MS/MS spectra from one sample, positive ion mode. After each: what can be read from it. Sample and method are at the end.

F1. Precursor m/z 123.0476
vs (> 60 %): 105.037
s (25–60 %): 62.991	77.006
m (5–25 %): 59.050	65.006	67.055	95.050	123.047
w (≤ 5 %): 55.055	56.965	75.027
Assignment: Peaks explained: 105.037 C4H9OS+, 77.006 C2H5OS+. Likely formula C4H10O2S ([M+H]+, ion C4H11O2S+). Elutes at 0.3 min.
Possible structures for C4H10O2S [M+H]+ (probability): 0.09 3-methylsulfinylpropan-1-ol, C[S+]([O-])CCCO (in silico); 0.03 Thiodiglycol, OCCSCCO; 0.88 not listed

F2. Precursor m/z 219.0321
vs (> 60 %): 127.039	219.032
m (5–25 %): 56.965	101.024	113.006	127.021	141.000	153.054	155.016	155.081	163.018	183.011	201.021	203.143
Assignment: Assigned ions: 127.039 C6H7O3+, 101.024 C4H5O3+. Ion formula probably C8H11O5S+. Elutes at 0.4 min.

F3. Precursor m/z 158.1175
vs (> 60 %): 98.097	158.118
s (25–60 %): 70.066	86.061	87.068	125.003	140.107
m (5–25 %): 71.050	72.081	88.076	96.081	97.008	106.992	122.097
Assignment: Fragments: 140.107 C8H14NO+, 98.097 C6H12N+, 86.061 C4H8NO+, 70.066 C4H8N+. Likely formula C8H15NO2 ([M+H]+, ion C8H16NO2+). Elutes at 0.5 min.

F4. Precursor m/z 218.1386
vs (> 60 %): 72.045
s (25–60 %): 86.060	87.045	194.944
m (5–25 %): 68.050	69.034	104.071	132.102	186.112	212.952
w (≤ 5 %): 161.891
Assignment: Ion formula C10H20NO4+; adduct and structure open. Elutes at 0.9 min.

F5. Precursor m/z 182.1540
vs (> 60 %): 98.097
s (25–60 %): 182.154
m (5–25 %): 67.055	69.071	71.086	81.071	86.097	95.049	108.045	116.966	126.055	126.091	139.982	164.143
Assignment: Ion formula C11H20NO+; adduct and structure open. May be an in-source fragment. Elutes at 2.9 min.

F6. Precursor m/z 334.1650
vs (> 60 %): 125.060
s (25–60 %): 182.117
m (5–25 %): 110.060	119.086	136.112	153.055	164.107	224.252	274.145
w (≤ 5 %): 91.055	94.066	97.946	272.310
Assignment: Ion formula C18H24NO5+; adduct and structure open. Elutes at 3.9 min.

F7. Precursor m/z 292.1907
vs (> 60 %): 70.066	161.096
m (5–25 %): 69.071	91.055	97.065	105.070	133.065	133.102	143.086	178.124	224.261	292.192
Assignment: Likely formula C17H25NO3 ([M+H]+, ion C17H26NO3+). Elutes at 4.1 min.

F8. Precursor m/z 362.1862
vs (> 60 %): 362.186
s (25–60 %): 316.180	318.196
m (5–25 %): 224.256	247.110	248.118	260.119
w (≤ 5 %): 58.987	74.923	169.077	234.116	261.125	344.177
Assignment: Likely formula C22H23N3O2 ([M+H]+, ion C22H24N3O2+). Class: Carboxylic acids and derivatives. Elutes at 4.1 min.
Possible structures for C22H23N3O2 [M+H]+ (probability): 0.14 CC(C)CC(Nc1cnc(-c2ccccc2)c(-c2ccccc2)n1)C(=O)O (in silico); 0.04 2-[[6-(4-phenylphenyl)pyrimidin-4-yl]amino]hexanoic acid, CCCCC(Nc1cc(-c2ccc(-c3ccccc3)cc2)ncn1)C(=O)O; 0.82 not listed

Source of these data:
The study covers: Botrytis cinerea, Bacillus subtilis
Mass spectrometer: Q Exactive HF
Study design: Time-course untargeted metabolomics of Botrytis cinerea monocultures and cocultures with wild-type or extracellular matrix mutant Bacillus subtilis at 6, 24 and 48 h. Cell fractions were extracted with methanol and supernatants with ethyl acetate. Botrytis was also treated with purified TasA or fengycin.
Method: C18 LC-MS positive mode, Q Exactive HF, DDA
Title: Botrytis-Bacillus - Interaction
Repository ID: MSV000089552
